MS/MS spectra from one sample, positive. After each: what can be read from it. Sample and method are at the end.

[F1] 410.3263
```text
81.070 20.4 C6H9+
93.070 13.4 C7H9+
95.085 62.5 C7H11+
107.086 11.5 C8H11+
109.101 16.5 C8H13+
119.086 44.6 C9H11+
121.101 39.4 C9H13+
132.166 10.4
133.101 18.4 C10H13+
135.117 21.8 C10H15+
145.101 12.2 C11H13+
147.117 19.3 C11H15+
149.133 15.3 C11H17+
153.964 11.2
159.117 15.0 C12H15+
161.133 18.4 C12H17+
175.148 20.8 C13H19+
187.148 14.7 C14H19+
189.165 22.8 C14H21+
238.253 100.0 C16H32N+
256.263 55.5 C16H34NO+
335.147 13.9
338.256 41.4
339.261 19.0
356.267 91.5
357.276 83.5
374.278 21.1
375.278 11.7
395.172 12.7
```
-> The ion is C24H44NO4+. It comes off at 5.8 min.

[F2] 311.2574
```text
55.018 12.5 C3H3O+
55.055 8.6 C4H7+
57.034 4.1 C3H5O+
57.070 7.5 C4H9+
69.070 15.9 C5H9+
71.086 2.9 C5H11+
73.029 13.8 C3H5O2+
76.007 1.8
81.070 4.8 C6H9+
83.086 18.7 C6H11+
90.909 2.0
93.070 3.3 C7H9+
95.085 4.8 C7H11+
97.101 10.8 C7H13+
109.101 2.4 C8H13+
121.101 3.9 C9H13+
129.055 7.9 C6H9O3+
135.117 4.7 C10H15+
138.825 2.1
237.222 2.8 C16H29O+ (C3H6O2 lost)
311.257 100.0 precursor
```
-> The ion is C19H35O3+. It comes off at 6.3 min.

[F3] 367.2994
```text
93.070 5.1 C7H9+
97.002 4.3
105.070 5.8 C8H9+
107.085 7.3 C8H11+
111.934 5.1
119.085 5.2 C9H11+
159.117 100.0 C12H15+
173.132 8.3 C13H17+
176.091 5.5
232.140 5.9
367.301 75.3 precursor
```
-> Tentative composition C26H39O+. This ion alone may not settle the call. It comes off at 6.4 min.

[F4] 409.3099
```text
55.055 19.2 C4H7+
81.070 4.7 C6H9+
83.049 36.1 C5H7O+
93.070 8.0 C7H9+
95.085 26.3 C7H11+
105.070 9.4 C8H9+
107.086 18.8 C8H11+
109.101 22.5 C8H13+
119.085 18.7 C9H11+
121.101 18.4 C9H13+
123.116 5.7 C9H15+
131.085 4.3 C10H11+
133.101 8.0 C10H13+
134.944 4.1
135.117 7.5 C10H15+
145.101 4.8 C11H13+
147.117 16.6 C11H15+
149.096 100.0 C10H13O+
159.117 6.9 C12H15+
161.133 9.2 C12H17+
163.149 7.0 C12H19+
173.132 6.8 C13H17+
175.148 8.4 C13H19+
177.164 7.2 C13H21+
187.148 16.8 C14H19+
195.797 4.7
201.164 8.5 C15H21+
213.163 6.3
215.180 4.7 C16H23+
217.160 5.7
```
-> Tentative composition C28H41O2+. It comes off at 6.5 min.

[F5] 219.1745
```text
57.070 23.2 C4H9+
119.085 2.7 C9H11+
154.974 2.3
163.112 8.2 C11H15O+ (C4H8 lost)
203.143 2.5 C14H19O+ (CH4 lost)
219.174 100.0 precursor
```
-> Ion C15H23O+, likely [M+H]+ of C15H22O; structure open. It comes off at 6.5 min.
Ranked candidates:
- 3,5-Di-tert-butylbenzaldehyde, CC(C)(C)c1cc(C=O)cc(C(C)(C)C)c1 as [M+H]+, p=0.35
- 3,5-Di-tert-butyl-4-hydroxybenzyl alcohol, CC(C)(C)c1cc(CO)cc(C(C)(C)C)c1O as [M+H-H2O]+, p=0.08
- not listed, p=0.57

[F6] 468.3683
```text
58.925 5.6
80.986 5.9
105.070 8.9 C8H9+
109.101 6.7 C8H13+
133.101 9.6 C10H13+
159.117 12.4 C12H15+
220.096 6.7
357.675 9.2
397.311 100.0 C27H41O2+ (H9NO3 lost)
398.318 10.6 C27H42O2+•
415.320 98.2 C27H43O3+ (2 H2O + NH3 lost)
```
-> The ion is C27H50NO5+. It comes off at 5.8 min.

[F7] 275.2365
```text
50.956 3.0
69.070 3.1 C5H9+
81.070 8.1 C6H9+
83.086 3.6 C6H11+
87.890 3.0
93.070 5.2 C7H9+
95.085 19.9 C7H11+
97.065 65.2 C6H9O+
99.046 3.3
105.070 3.2 C8H9+
107.085 6.2 C8H11+
109.101 17.1 C8H13+
119.085 6.6 C9H11+
121.101 14.0 C9H13+
131.085 4.0 C10H11+
133.101 15.9 C10H13+
135.117 7.8 C10H15+
145.101 4.7 C11H13+
147.117 6.3 C11H15+
149.133 5.9 C11H17+
159.117 6.2 C12H15+
161.132 14.6 C12H17+
170.882 3.4
175.149 7.1 C13H19+
190.794 3.3
191.179 8.4 C14H23+ (C5H8O lost)
215.179 4.2 C16H23+ (C3H8O lost)
231.211 8.1 C17H27+ (C2H4O lost)
248.143 3.6
275.237 100.0 precursor
```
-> The ion is C19H31O+. It comes off at 5.3 min.
Ranked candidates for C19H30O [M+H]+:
- Androstenol, CC12C=CCC1C1CCC3CC(O)CCC3(C)C1CC2, p=0.30
- CC12CCC3C(CCC4CCCCC43C)C1CC(=O)C2, p=0.11
- CC12CCC3C(CCC4CCCCC43C)C1CC=C2O, p=0.08
- CC12CCCC1C1CCC3CCC(=O)CC3(C)C1CC2, p=0.03
- not listed, p=0.48

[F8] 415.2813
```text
55.046 0.7
55.055 1.0 C4H7+
60.901 0.7
79.054 1.2 C6H7+
81.070 1.5 C6H9+
89.877 0.8
93.070 1.8 C7H9+
95.085 6.1 C7H11+
97.101 1.6 C7H13+
103.003 1.1 C3H3O4+
105.070 3.5 C8H9+
107.085 6.4 C8H11+
109.101 4.0 C8H13+
119.086 7.6 C9H11+
121.101 1.2 C9H13+
131.085 1.2 C10H11+
133.102 3.8 C10H13+
135.117 3.6 C10H15+
137.096 1.0 C9H13O+
145.101 3.4 C11H13+
147.117 8.0 C11H15+
159.117 4.8 C12H15+
161.132 4.7 C12H17+
164.824 1.1
185.132 1.3 C14H17+
199.147 1.6 C15H19+
201.163 0.9
213.163 1.3 C16H21+
255.210 1.1 C19H27+
265.104 1.3
303.232 2.2 C20H31O2+
375.250 10.8 C21H36NaO4+ (C3H4 lost)
397.269 4.8
397.310 6.5
415.280 100.0 precursor
```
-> Ion C24H40NaO4+, likely [M+Na]+ of C24H40O4; structure open. It comes off at 5.3 min.
Ranked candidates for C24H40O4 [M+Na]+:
- 3-keto Petromyzonol, CC(CCCO)C1CCC2C3C(O)CC4CC(=O)CCC4(C)C3CC(O)C12C, p=0.06
- Deoxycholic acid, CC(CCC(=O)O)C1CCC2C3CCC4CC(O)CCC4(C)C3CC(O)C12C, p=0.05
- CC(CCC(=O)O)C1CCC2C3CCC4CC(O)CCC4(C)C3C(O)CC12C, p=0.03
- not listed, p=0.86

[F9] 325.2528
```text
95.016 5.0
95.086 7.7 C7H11+
105.070 4.5 C8H9+
107.086 7.1 C8H11+
109.101 5.0 C8H13+
119.086 8.6 C9H11+
121.101 4.9 C9H13+
123.081 5.5 C8H11O+
123.941 4.2
145.102 5.7 C11H13+
147.117 6.4 C11H15+
159.117 7.5 C12H15+
161.133 6.4 C12H17+
213.164 4.8 C16H21+
215.180 72.9 C16H23+
307.244 6.3
325.253 100.0 precursor
```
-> The ion is C23H33O+. It comes off at 5.4 min.

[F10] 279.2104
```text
67.055 3.3 C5H7+
81.070 8.3 C6H9+
95.086 11.6 C7H11+
107.085 3.1 C8H11+
157.102 2.3 C12H13+
169.102 6.1 C13H13+
171.117 6.9 C13H15+
181.101 5.8 C14H13+ (C7H14 lost)
183.117 7.5 C14H15+ (C7H12 lost)
195.116 8.5 C15H15+ (C6H12 lost)
197.132 7.1 C15H17+ (C6H10 lost)
209.133 20.6 C16H17+ (C5H10 lost)
223.148 57.6 C17H19+ (C4H8 lost)
224.151 3.5
237.164 13.2 C18H21+ (C3H6 lost)
251.179 2.4 C19H23+ (C2H4 lost)
279.210 100.0 precursor
```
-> The ion is C21H27+. This ion alone may not settle the call. It comes off at 5.1 min.

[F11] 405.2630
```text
67.054 3.4 C5H7+
81.070 13.6 C6H9+
93.070 10.0 C7H9+
95.085 6.0 C7H11+
105.070 5.2 C8H9+
107.086 10.4 C8H11+
109.101 3.6 C8H13+
119.085 9.3 C9H11+
121.101 12.9 C9H13+
133.101 13.0 C10H13+
135.080 5.4 C9H11O+
135.117 14.5 C10H15+
145.101 11.9 C11H13+
147.117 15.6 C11H15+
149.095 3.8 C10H13O+
149.132 4.9 C11H17+
157.102 4.4 C12H13+
159.117 18.4 C12H15+
161.096 5.5 C11H13O+
161.132 10.3 C12H17+
163.111 4.9 C11H15O+
173.097 20.4 C12H13O+
173.132 5.2 C13H17+
175.112 11.8 C12H15O+
175.147 3.5
177.128 5.3 C12H17O+
187.112 3.0 C13H15O+
191.106 3.3 C12H15O2+
191.143 3.2 C13H19O+
195.138 4.4 C12H19O2+
205.123 4.8 C13H17O2+
333.221 4.9 C24H29O+ (H8O4 lost)
351.232 16.4 C24H31O2+ (3 H2O lost)
369.242 9.3 C24H33O3+ (2 H2O lost)
387.254 5.5 C24H35O4+ (H2O lost)
405.263 100.0 precursor
```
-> The ion is C24H37O5+. It comes off at 5.2 min.

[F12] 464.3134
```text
57.084 4.4
58.066 5.0 C3H8N+
67.055 5.6 C5H7+
81.070 5.3 C6H9+
83.086 5.6 C6H11+
84.081 8.1 C5H10N+
95.085 6.9 C7H11+
292.299 100.0 C20H38N+
293.304 13.1
310.309 56.2
311.314 9.0
411.194 7.1
446.302 12.7 C23H45NO5P+ (H2O lost)
464.311 25.7 precursor
```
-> Ion C23H47NO6P+, likely [M+H]+ of C23H46NO6P; structure open. It comes off at 6.5 min.
Ranked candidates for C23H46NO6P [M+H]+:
- CCCCCC=CCC=CCCCCCCCCNCCOP(=O)(O)OCC(O)CO (in silico), p=0.13
- not listed, p=0.87

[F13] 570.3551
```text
60.081 5.9 C3H10N+
86.097 22.5 C5H12N+
104.107 79.0 C5H14NO+
176.908 5.5
183.164 5.7
184.073 100.0 C5H15NO4P+
223.778 5.1
473.419 5.7
525.541 5.3
```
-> LPC 22:5, C30H52NO7P, [M+H]+; lysophosphatidylcholine by its class-specific fragments. It comes off at 6.2 min.

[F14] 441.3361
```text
69.071 16.5
81.070 67.3 C6H9+
93.070 37.6 C7H9+
95.086 100.0 C7H11+
105.070 50.0 C8H9+
107.086 65.9 C8H11+
109.101 87.2 C8H13+
119.086 72.2 C9H11+
121.101 89.5 C9H13+
123.117 28.8 C9H15+
131.085 33.7 C10H11+
133.101 56.0 C10H13+
135.117 64.7 C10H15+
145.101 48.6 C11H13+
147.117 63.7 C11H15+
149.133 71.3 C11H17+
157.101 32.3
159.117 62.5 C12H15+
161.133 72.6 C12H17+
163.148 46.2 C12H19+
171.116 25.7
173.133 60.4 C13H17+
175.148 73.9 C13H19+
177.164 84.0 C13H21+
185.133 27.5 C14H17+
187.148 55.6 C14H19+
189.163 74.6 C14H21+
191.180 35.9 C14H23+
199.148 16.1
201.163 24.2 C15H21+
203.180 93.7 C15H23+
217.196 17.5
233.155 15.1
395.332 14.6
423.326 21.5
441.336 95.8 precursor
```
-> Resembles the [M+H-2H2O]+ spectrum of Obeticholic acid (CCC1C(O)C2C3CCC(C(C)CCC(=O)O)C3(C)CCC2C2(C)CCC(O)CC12, m/z 385.3101); the precursor differs by +C3H4O. Ion formula C29H45O3+. The link is tentative. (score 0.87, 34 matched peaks). It comes off at 5.4 min.

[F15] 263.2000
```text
55.055 5.6 C4H7+
67.055 12.1 C5H7+
69.070 7.5 C5H9+
79.054 5.2 C6H7+
81.070 31.8 C6H9+
93.070 34.0 C7H9+
95.086 42.0 C7H11+
105.070 8.1 C8H9+
107.085 43.8 C8H11+
109.101 31.8 C8H13+
119.086 13.2 C9H11+
121.101 41.0 C9H13+
133.101 23.7 C10H13+
135.117 37.3 C10H15+
147.116 10.0 C11H15+
149.097 8.0
149.133 80.3 C11H17+
153.091 6.0 C9H13O2+
161.132 8.1 C12H17+
189.127 8.7 C13H17O+ (C4H10O lost)
193.124 6.5
203.179 9.6 C15H23+ (C2H4O2 lost)
227.179 6.9 C17H23+ (2 H2O lost)
245.190 10.8 C17H25O+ (H2O lost)
263.200 100.0 precursor
```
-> The ion is C17H27O2+. It comes off at 6.6 min.

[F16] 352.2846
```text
85.065 22.0 C5H9O+
121.101 4.2 C9H13+
133.101 4.6 C10H13+
135.117 4.5 C10H15+
145.101 5.6 C11H13+
147.117 4.6 C11H15+
149.132 5.5 C11H17+
151.112 20.0 C10H15O+
159.117 10.9 C12H15+
161.133 10.1 C12H17+
171.117 4.2 C13H15+
173.133 10.6 C13H17+
187.148 4.4 C14H19+
199.148 12.1
211.148 5.1
225.163 4.5
281.226 46.3 C21H29+ (H9NO3 lost)
282.230 4.9
299.203 4.2
299.237 100.0 C21H31O+ (2 H2O + NH3 lost)
300.239 12.8
317.247 75.6 C21H33O2+ (H2O + NH3 lost)
318.250 12.6
352.284 31.4 precursor
```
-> The ion is C21H38NO3+. Likely class: Steroids and steroid derivatives. It comes off at 5.3 min.

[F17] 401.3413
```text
69.070 9.4 C5H9+
80.019 6.2
81.070 39.4 C6H9+
93.070 7.0 C7H9+
95.086 13.8 C7H11+
99.080 33.1 C6H11O+
107.086 14.0 C8H11+
107.847 6.6
109.101 10.4 C8H13+
118.020 7.7
119.085 8.7 C9H11+
121.101 12.8 C9H13+
131.981 8.2
133.102 9.7 C10H13+
135.117 9.1 C10H15+
147.117 17.3 C11H15+
159.117 8.5 C12H15+
161.133 13.2 C12H17+
211.264 7.5
250.248 7.8
273.221 8.8 C19H29O+
383.330 49.7 C27H43O+ (H2O lost)
401.341 100.0 precursor
```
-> The ion is C27H45O2+. It comes off at 5.9 min.
Ranked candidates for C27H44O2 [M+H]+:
- CC(C1CCC(C)(C)O1)C1CCC2C3CC=C4CC(O)CCC4(C)C3CCC12C (in silico), p=0.05
- CC(C)=CCC(O)C(C)C1CCC2C3CC=C4CC(O)CCC4(C)C3CCC12C, p=0.05
- not listed, p=0.90

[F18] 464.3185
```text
75.027 100.0 C3H7S+
81.070 4.3 C6H9+
92.053 28.3 C3H10NS+
95.086 4.4 C7H11+
401.805 4.5
446.304 16.3
464.317 19.9 precursor
```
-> Ion C27H46NO3S+, likely [M+H]+ of C27H45NO3S; structure open. Likely class: Steroids and steroid derivatives. It comes off at 5.5 min.
Ranked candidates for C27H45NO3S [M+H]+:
- CSCCNC(=O)CCC(C)C1CCC2C3C(=O)CC4CC(O)CCC4(C)C3CCC12C (in silico), p=0.15
- not listed, p=0.85

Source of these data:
Organism: Rattus norvegicus
Instrument: Q Exactive
Extract: 50% MeOH
Method: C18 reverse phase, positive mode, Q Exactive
Material: cecum
Setting: site MI
Project: CMI - SEED - Cecum Metabolomics
